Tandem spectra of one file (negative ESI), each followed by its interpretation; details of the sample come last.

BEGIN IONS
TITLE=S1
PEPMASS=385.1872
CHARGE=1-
385.1852 100 C19H29O8- (precursor)
367.1741 9
270.1440 2
269.1396 23 C14H21O5-
251.1286 5 C14H19O4-
225.1494 5 C13H21O3-
207.1397 8 C13H19O2-
141.0918 5 C8H13O2-
115.0400 28 C5H7O3-
59.0139 8 C2H3O2-
END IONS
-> Composition C19H29O8-; not identified further. Retention 612 s. Energy setting: 30.

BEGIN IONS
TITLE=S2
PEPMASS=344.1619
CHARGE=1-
344.1611 100 C18H22N3O4- (precursor)
300.1723 8 C17H22N3O2- loss of CO2
283.1450 5 C17H19N2O2- loss of CH3NO2
231.0778 5 C12H11N2O3-
229.1362 4
208.1095 26 C10H14N3O2-
187.0872 3 C11H11N2O-
156.0668 21 C7H10NO3-
130.0870 7 C6H12NO2-
95.0250 53 C4H3N2O-
END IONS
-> Tentative composition C18H22N3O4-. Retention 612 s. Energy setting: 30.

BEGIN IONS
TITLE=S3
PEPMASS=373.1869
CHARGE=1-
373.1855 100 C18H29O8- (precursor)
355.2124 3
355.1741 7
337.2019 2
271.1552 22 C14H23O5-
253.1445 2 C14H21O4-
227.1654 16 C13H23O3-
209.1550 6 C13H21O2-
171.1026 6 C9H15O3-
101.0243 52 C4H5O3-
END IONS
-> Composition C18H29O8-; not identified further. Retention 613 s. Energy setting: 30.

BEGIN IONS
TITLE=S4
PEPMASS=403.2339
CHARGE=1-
403.2333 100 C20H35O8- (precursor)
385.2233 16 C20H33O7- loss of H2O
367.2136 4 C20H31O6- loss of 2 H2O
299.1853 3 C16H27O5-
271.1557 3 C14H23O5-
227.1651 3 C13H23O3-
223.0618 4
209.1555 3 C13H21O2-
181.1238 6 C11H17O2-
171.1033 3 C9H15O3-
END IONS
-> Tentative composition C20H35O8-. Retention 614 s. Energy setting: 30.

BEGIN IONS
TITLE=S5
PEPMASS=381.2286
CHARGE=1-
381.2282 100 C21H33O6- (precursor)
337.2385 1 C20H33O4- loss of CO2
317.2117 1 C20H29O3- loss of CH2O2 + H2O
75.0087 11 C2H3O3-
72.9928 2 C2HO3-
61.9885 1
END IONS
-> Composition C21H33O6-; not identified further. Retention 615 s. Energy setting: 30.
Chance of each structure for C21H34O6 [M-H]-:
  0.18 CC12CCC(O)CC1CCC1C2C(O)CC2(C)C1CCC2(O)C(O)C(=O)O
  0.82 something else

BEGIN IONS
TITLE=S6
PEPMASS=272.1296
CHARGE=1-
272.1292 100 C16H18NO3- (precursor)
230.1185 2 C14H16NO2- loss of C2H2O
187.0402 4 C11H7O3- loss of C5H11N
159.0452 9 C10H7O2-
146.0371 4 C9H6O2-•
145.0293 1 C9H5O2-
135.0452 1 C8H7O2-
68.0337 1
END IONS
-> Composition C16H18NO3-; not identified further. Retention 618 s. Energy setting: 30.

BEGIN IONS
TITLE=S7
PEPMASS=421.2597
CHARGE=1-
421.2597 100 C24H37O6- (precursor)
403.2486 5 C24H35O5- loss of H2O
378.2735 1
377.2693 10 C23H37O4- loss of CO2
361.2387 2 C22H33O4- loss of C2H4O2
350.2421 1
349.2387 6 C21H33O4- loss of C3H4O2
347.2236 2 C21H31O4- loss of C3H6O2
67.9921 2
67.9883 1
END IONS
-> Composition C24H37O6-; not identified further. Retention 619 s. Energy setting: 30.

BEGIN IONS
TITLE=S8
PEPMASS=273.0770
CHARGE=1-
273.0767 100 C15H13O5- (precursor)
255.0654 2 C15H11O4- loss of H2O
229.0869 14 C14H13O3- loss of CO2
214.0632 10 C13H10O3-•
189.0558 2 C11H9O3- loss of C4H4O2
187.0760 7 C12H11O2- loss of C3H2O3
186.0682 2 C12H10O2-•
151.0036 5
125.0243 14 C6H5O3-
107.0139 2
END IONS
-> C15H13O5-; most likely C15H14O5 as [M-H]-. No structure assigned. Retention 634 s. Energy setting: 30.
Chance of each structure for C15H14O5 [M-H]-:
  0.13 COc1ccc(CC(=O)c2c(O)cc(O)cc2O)cc1
  0.13 phloretin, O=C(CCc1ccc(O)cc1)c1c(O)cc(O)cc1O
  0.74 something else

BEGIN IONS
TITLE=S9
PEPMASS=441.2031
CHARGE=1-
395.1972 84 C23H27N2O4- loss of CH2O2
289.1557 87 C16H21N2O3-
270.1140 14 C16H16NO3-
257.1659 17 C16H21N2O-
226.1234 35 C15H16NO-
164.0718 42 C9H10NO2-
124.0766 48 C7H10NO-
120.0818 100 C8H10N-
67.9562 32
61.9884 18
END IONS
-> Composition C24H29N2O6-; not identified further. Class: Benzene and substituted derivatives. Retention 637 s. Energy setting: 30.

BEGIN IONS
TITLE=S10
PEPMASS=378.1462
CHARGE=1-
378.1461 100 C21H20N3O4- (precursor)
334.1562 8 C20H20N3O2- loss of CO2
298.1445 7
242.0936 29 C13H12N3O2-
230.0939 9 C12H12N3O2-
190.0509 8 C10H8NO3-
164.0720 11 C9H10NO2-
147.0453 8 C9H7O2-
138.0311 13 C5H4N3O2-
95.0250 80 C4H3N2O-
END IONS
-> Tentative composition C21H20N3O4-. Retention 638 s. Energy setting: 30.

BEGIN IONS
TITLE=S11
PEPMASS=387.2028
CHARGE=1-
387.2007 100 C19H31O8- (precursor)
369.1913 13 C19H29O7- loss of H2O
351.1805 3 C19H27O6- loss of 2 H2O
271.1554 16 C14H23O5-
253.1449 2 C14H21O4-
227.1652 14 C13H23O3-
209.1543 6 C13H21O2-
171.1021 4 C9H15O3-
115.0401 21 C5H7O3-
59.0137 4 C2H3O2-
END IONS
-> Composition C19H31O8-; not identified further. Class: Fatty Acyls. Retention 639 s. Energy setting: 30.

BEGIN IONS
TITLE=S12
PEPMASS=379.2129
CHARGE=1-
379.2127 100 C21H31O6- (precursor)
361.4384 1
333.2069 1 C20H29O4- loss of CH2O2
277.1830 1
213.8676 1
95.0248 2
75.0088 9 C2H3O3-
73.0294 2 C3H5O2-
72.9929 2 C2HO3-
END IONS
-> Composition C21H31O6-; not identified further. Retention 639 s. Energy setting: 30.

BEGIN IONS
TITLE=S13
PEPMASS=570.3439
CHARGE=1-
570.3433 100 C33H48NO7- (precursor)
526.3555 4
464.3011 2 C26H42NO6-
356.9377 1
283.0868 1
247.2521 1
180.0665 41 C9H10NO3-
163.0399 2 C9H7O3-
119.0499 7 C8H7O-
74.0246 5 C2H4NO2-
END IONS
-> C33H49NO7, [M-H]-: Tyr-CA or an isomer (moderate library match). CC(CCC(=O)NC(Cc1ccc(O)cc1)C(=O)O)C1CCC2C3C(O)CC4CC(O)CCC4(C)C3CC(O)C12C The isomer Tyr-aMCA (CC(CCC(=O)NC(Cc1ccc(O)cc1)C(=O)O)C1CCC2C3C(O)C(O)C4CC(O)CCC4(C)C3CCC12C) fits about as well. Retention 640 s. Energy setting: 30.

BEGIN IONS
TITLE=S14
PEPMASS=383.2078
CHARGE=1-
383.2066 100 C20H31O7- (precursor)
365.1968 10 C20H29O6- loss of H2O
321.2063 4 C19H29O4- loss of CH2O3
303.1957 3 C19H27O3- loss of CH4O4
241.1445 6 C13H21O4-
223.1336 5 C13H19O3-
209.1543 3 C13H21O2-
179.1436 3 C12H19O-
129.0552 4 C6H9O3-
97.0658 3 C6H9O-
END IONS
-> C20H31O7-; most likely C20H32O7 as [M-H]-. No structure assigned. Retention 640 s. Energy setting: 30.

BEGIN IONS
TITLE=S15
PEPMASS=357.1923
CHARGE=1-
357.1925 100 C18H29O7- (precursor)
339.1826 7
295.1920 8 C17H27O4- loss of CH2O3
209.1547 36 C13H21O2-
136.0528 5 C8H8O2-•
131.0715 6 C6H11O3-
121.0297 6 C7H5O2-
103.0399 36 C4H7O3-
85.0294 7 C4H5O2-
83.0137 14 C4H3O2-
END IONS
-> Composition C18H29O7-; not identified further. Retention 650 s. Energy setting: 30.

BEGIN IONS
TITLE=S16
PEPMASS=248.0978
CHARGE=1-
248.0975 100 C11H14N5S- (precursor)
233.0729 2
190.0191 4 C7H4N5S- loss of C4H10
180.0350 49 C6H6N5S- loss of C5H8
179.0271 30 C6H5N5S-•
178.0193 7 C6H4N5S- loss of C5H10
165.0113 6 C5H3N5S-•
134.0470 2 C5H4N5-
130.0871 4
57.9756 1
END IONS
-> C11H14N5S-; most likely C11H15N5S as [M-H]-. No structure assigned. Class: Imidazopyrimidines. Retention 653 s. Energy setting: 30.
Chance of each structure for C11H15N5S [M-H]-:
  0.43 N-(3-methylbut-2-enyl)-2-methylsulfanyl-7H-purin-6-amine, CSc1nc(NCC=C(C)C)c2[nH]cnc2n1
  0.09 N-(3-methylbut-2-enyl)-8-methylsulfanyl-7H-purin-6-amine, CSc1nc2ncnc(NCC=C(C)C)c2[nH]1
  0.48 something else

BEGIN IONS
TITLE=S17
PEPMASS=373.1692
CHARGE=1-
373.1688 100 C18H29O6S- (precursor)
355.1588 7 C18H27O5S- loss of H2O
293.2117 8 C18H29O3- loss of SO3
201.1129 9 C10H17O4-
189.0590 44 C8H13O3S-
173.0640 9 C8H13O2S-
171.1027 6 C9H15O3-
80.9651 22 HO3S-
79.9573 57
63.9624 43
END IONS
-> C18H29O6S-; most likely C18H30O6S as [M-H]-. No structure assigned. Retention 659 s. Energy setting: 30.

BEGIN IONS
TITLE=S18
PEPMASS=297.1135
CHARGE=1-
297.1127 100 C18H17O4- (precursor)
253.1230 25 C17H17O2- loss of CO2
189.0554 12 C11H9O3-
165.0551 6 C9H9O3-
145.0653 4 C10H9O-
133.0651 3 C9H9O-
121.0656 8 C8H9O-
119.0501 7 C8H7O-
107.0501 19 C7H7O- (piece *Cc1cccc(O)c1)
96.9595 4
END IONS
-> C18H18O4, seen as [M-H]-. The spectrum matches Enterolactone, O=C1OCC(Cc2cccc(O)c2)C1Cc1cccc(O)c1 (MSI level 2). Retention 659 s. Energy setting: 30.

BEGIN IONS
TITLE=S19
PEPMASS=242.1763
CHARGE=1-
242.1763 100 C13H24NO3- (precursor)
225.1498 29 C13H21O3- loss of NH3
224.1649 4 C13H22NO2- loss of H2O
207.9771 2
181.1599 17 C12H21O- loss of CH3NO2
68.0314 1
67.9446 3
67.9406 9
END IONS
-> C13H24NO3-; most likely C13H25NO3 as [M-H]-. No structure assigned. Retention 665 s. Energy setting: 30.
Chance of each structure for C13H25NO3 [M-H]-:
  0.17 13-amino-13-oxotridecanoic acid, NC(=O)CCCCCCCCCCCC(=O)O (in silico)
  0.83 something else

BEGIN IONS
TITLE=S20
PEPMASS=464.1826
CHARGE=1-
464.1804 100 C25H26N3O6- (precursor)
420.1923 84 C24H26N3O4- loss of CO2
407.2792 28
376.2044 32
348.1706 48 C21H22N3O2-
253.1348 46 C16H17N2O-
122.0606 16 C7H8NO-
96.9598 44
73.0293 23 C3H5O2-
68.0757 47
END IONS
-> Composition C25H26N3O6-; not identified further. Class: Tetrapyrroles and derivatives. Retention 667 s. Energy setting: 30.

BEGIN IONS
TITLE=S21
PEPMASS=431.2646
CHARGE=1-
431.2646 100 C22H39O8- (precursor)
413.2535 14 C22H37O7- loss of H2O
395.2447 6 C22H35O6- loss of 2 H2O
271.1558 3 C14H23O5-
253.1445 4 C14H21O4-
235.1348 3
209.1552 3 C13H21O2-
159.1023 4 C8H15O3-
111.0813 3 C7H11O-
61.9882 3
END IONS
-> Tentative composition C22H39O8-. Retention 667 s. Energy setting: 30.

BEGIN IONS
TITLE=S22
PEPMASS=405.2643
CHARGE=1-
405.2642 100 C24H37O5- (precursor)
369.2431 1 C24H33O3- loss of 2 H2O
361.2750 5 C23H37O3- loss of CO2
359.2591 1 C23H35O3- loss of CH2O2
343.2645 1 C23H35O2- loss of CH2O3
341.2483 1 C23H33O2- loss of CH2O2 + H2O
289.2177 2 C19H29O2-
271.2068 2 C19H27O-
109.0657 1
69.0346 1
END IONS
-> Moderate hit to 3-Dehydrocholic acid, O=C(O)CCC(C)C1CCC2C3C(O)CC4CC(=O)CCC4(C)C3CC(O)C12C; C24H38O5 as [M-H]-. The formula is firmer than the structure. Compound class: Lipids and lipid-like molecules > Steroids and steroid derivatives. Retention 667 s. Energy setting: 30.

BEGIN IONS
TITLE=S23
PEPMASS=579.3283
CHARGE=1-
579.3287 100 C30H47N2O9- (precursor)
464.3026 22 C26H42NO6-
463.3162 8 C26H43N2O5-
445.3072 4 C26H41N2O4-
132.0305 7 C4H6NO4-
115.0037 12 C4H3O4-
74.0248 7 C2H4NO2-
71.0139 4 C3H3O2-
67.9463 7
67.9424 19
END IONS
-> C30H47N2O9-; most likely C30H48N2O9 as [M-H]-. No structure assigned. Class: Steroids and steroid derivatives. Retention 667 s. Energy setting: 30.
Chance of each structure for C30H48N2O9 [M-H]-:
  0.10 CC(CCC(=O)NCC(=O)NC(CC(=O)O)C(=O)O)C1CCC2C3C(O)CC4CC(O)CCC4(C)C3CC(O)C12C (in silico)
  0.08 CC(CCC(=O)NCC(=O)NC(CC(=O)O)C(=O)O)C1CCC2C3C(O)C(O)C4CC(O)CCC4(C)C3CCC12C (in silico)
  0.82 something else

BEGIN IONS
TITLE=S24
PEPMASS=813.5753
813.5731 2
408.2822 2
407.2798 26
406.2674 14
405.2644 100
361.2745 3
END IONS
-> Unknown. Retention 668 s. Energy setting: 30.

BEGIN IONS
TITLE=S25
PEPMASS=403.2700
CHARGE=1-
403.2708 100 C21H39O7- (precursor)
329.2339 14 C18H33O5- loss of C3H6O2
311.2240 5
303.1809 10 C15H27O6-
293.2126 7 C18H29O3-
229.1445 15 C12H21O4-
211.1339 13 C12H19O3-
171.1026 22 C9H15O3-
157.1235 11 C9H17O2-
139.1127 6 C9H15O-
END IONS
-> Composition C21H39O7-; not identified further. Retention 668 s. Energy setting: 30.

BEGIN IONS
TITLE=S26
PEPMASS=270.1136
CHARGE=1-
270.1133 100 C16H16NO3- (precursor)
188.0475 3 C11H8O3-•
187.0395 7 C11H7O3- loss of C5H9N
180.9463 1
159.0450 12 C10H7O2-
146.0372 9 C9H6O2-•
145.0291 5 C9H5O2-
111.8920 1
102.9549 1
88.0402 4 C3H6NO2-
END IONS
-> C16H16NO3-; most likely C16H17NO3 as [M-H]-. No structure assigned. Class: Coumarins and derivatives. Retention 669 s. Energy setting: 30.

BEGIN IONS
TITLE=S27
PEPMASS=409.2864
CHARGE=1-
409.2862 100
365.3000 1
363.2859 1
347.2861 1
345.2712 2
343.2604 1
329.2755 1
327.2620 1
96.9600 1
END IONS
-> No annotation. Retention 669 s. Energy setting: 30.

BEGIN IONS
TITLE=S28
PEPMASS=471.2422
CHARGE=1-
471.2411 100 C24H39O7S- (precursor)
281.7429 1
271.1999 1
98.9637 1
98.9557 5
96.9600 30 HO4S-
67.9880 4
67.9841 1
61.9883 12
60.0441 1
END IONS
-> Composition C24H39O7S-; not identified further. Class: Steroids and steroid derivatives. Retention 669 s. Energy setting: 30.

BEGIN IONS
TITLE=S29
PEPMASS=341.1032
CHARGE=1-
341.1032 100 C19H17O6- (precursor)
326.0797 36 C18H14O6-•
323.1868 6
311.0564 11 C17H11O6- loss of C2H6
297.1140 5 C18H17O4- loss of CO2
282.0897 19 C17H14O4-•
281.0836 3
267.0664 53 C16H11O4- loss of C3H6O2
249.0554 5 C16H9O3- loss of C3H8O3
239.0719 6 C15H11O3-
END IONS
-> Composition C19H17O6-; not identified further. Class: Stilbenes. Retention 671 s. Energy setting: 30.

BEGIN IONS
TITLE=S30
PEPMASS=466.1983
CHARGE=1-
466.1975 100 C25H28N3O6- (precursor)
423.2110 7
422.2079 67 C24H28N3O4- loss of CO2
378.2182 32 C23H28N3O2- loss of C2O4
362.1890 9 C24H26O3-•
350.1871 42 C21H24N3O2-
255.1499 47 C16H19N2O-
253.1342 6 C16H17N2O-
122.0610 12 C7H8NO-
96.9597 8
END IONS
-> C25H28N3O6-; most likely C25H29N3O6 as [M-H]-. No structure assigned. Retention 674 s. Energy setting: 30.

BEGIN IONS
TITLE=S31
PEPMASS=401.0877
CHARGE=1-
401.0872 66 C20H17O9- (precursor)
357.0607 9 C18H13O8- loss of C2H4O
313.1082 2
313.0717 38 C17H13O6- loss of C3H4O3
225.0557 11 C14H9O3-
181.0661 6 C13H9O-
122.0325 2
121.0293 100 C7H5O2-
END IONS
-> Tentative composition C20H17O9-. Retention 674 s. Energy setting: 30.
Chance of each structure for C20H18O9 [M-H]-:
  0.34 O=C(O)c1ccc(C(=O)OCCOC(=O)c2ccc(C(=O)OCCO)cc2)cc1
  0.08 O=C(O)c1ccc(C(=O)OCCOCCOC(=O)c2ccc(C(=O)O)cc2)cc1
  0.58 something else

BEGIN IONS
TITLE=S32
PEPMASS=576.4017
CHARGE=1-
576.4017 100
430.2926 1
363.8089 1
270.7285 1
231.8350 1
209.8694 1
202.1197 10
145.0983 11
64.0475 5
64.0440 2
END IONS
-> Unknown. Retention 676 s. Energy setting: 30.

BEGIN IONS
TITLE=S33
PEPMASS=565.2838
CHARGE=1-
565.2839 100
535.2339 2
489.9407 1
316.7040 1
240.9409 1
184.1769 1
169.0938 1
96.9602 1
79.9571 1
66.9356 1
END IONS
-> Not annotated. Retention 682 s. Energy setting: 30.

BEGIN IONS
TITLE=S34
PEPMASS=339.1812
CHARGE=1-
339.1808 100 C18H27O6- (precursor)
321.1700 10 C18H25O5- loss of H2O
295.1904 15 C17H27O4- loss of CO2
277.1805 15 C17H25O3- loss of CH2O3
233.1912 5 C16H25O-
159.0448 4 C10H7O2-
148.1921 3
72.0179 2
56.0625 3
END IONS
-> C18H27O6-; most likely C18H28O6 as [M-H]-. No structure assigned. Retention 682 s. Energy setting: 30.

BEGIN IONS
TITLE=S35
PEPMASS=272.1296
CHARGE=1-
272.1292 100 C16H18NO3- (precursor)
230.1192 2 C14H16NO2- loss of C2H2O
198.2127 1
187.0401 3 C11H7O3- loss of C5H11N
159.0451 9 C10H7O2-
146.0374 5 C9H6O2-•
135.0449 1 C8H7O2-
76.0223 1
73.0239 1
END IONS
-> C16H18NO3-; most likely C16H19NO3 as [M-H]-. No structure assigned. Retention 683 s. Energy setting: 30.
Chance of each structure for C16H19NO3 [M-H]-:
  0.24 O=C(C=CC=Cc1ccc(O)c(O)c1)N1CCCCC1
  0.76 something else

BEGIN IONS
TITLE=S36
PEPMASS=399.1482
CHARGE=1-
399.1476 100 C19H27O7S- (precursor)
381.2252 1
319.1909 6 C19H27O4- loss of SO3
275.2010 2
243.0337 7 C10H11O5S-
183.1391 1
163.0760 5 C10H11O2-
150.0687 5
80.9650 3 HO3S-
79.9573 54
END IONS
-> C19H27O7S-; most likely C19H28O7S as [M-H]-. No structure assigned. Class: Benzopyrans. Retention 684 s. Energy setting: 30.
Chance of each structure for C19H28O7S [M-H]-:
  0.23 Cc1c(C)c2c(c(C)c1OS(=O)(=O)O)CCC(C)(CCCC(C)C(=O)O)O2 (in silico)
  0.77 something else

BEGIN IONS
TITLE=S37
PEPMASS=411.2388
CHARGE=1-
411.2368 100 C22H35O7- (precursor)
393.2267 11 C22H33O6- loss of H2O
367.2487 5 C21H35O5- loss of CO2
349.2390 4 C21H33O4- loss of CH2O3
331.2270 4 C21H31O3- loss of CH4O4
305.2477 2 C20H33O2-
265.1803 3 C16H25O3-
221.1898 2
201.1127 2 C10H17O4-
83.0502 3 C5H7O-
END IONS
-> Composition C22H35O7-; not identified further. Retention 684 s. Energy setting: 30.

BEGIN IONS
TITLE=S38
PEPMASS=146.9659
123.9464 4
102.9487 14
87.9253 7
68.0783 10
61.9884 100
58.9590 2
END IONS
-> Unassigned. Retention 685 s. Energy setting: 30.

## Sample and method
MS platform: Thermo Scientific Q Exactive Plus
Accession: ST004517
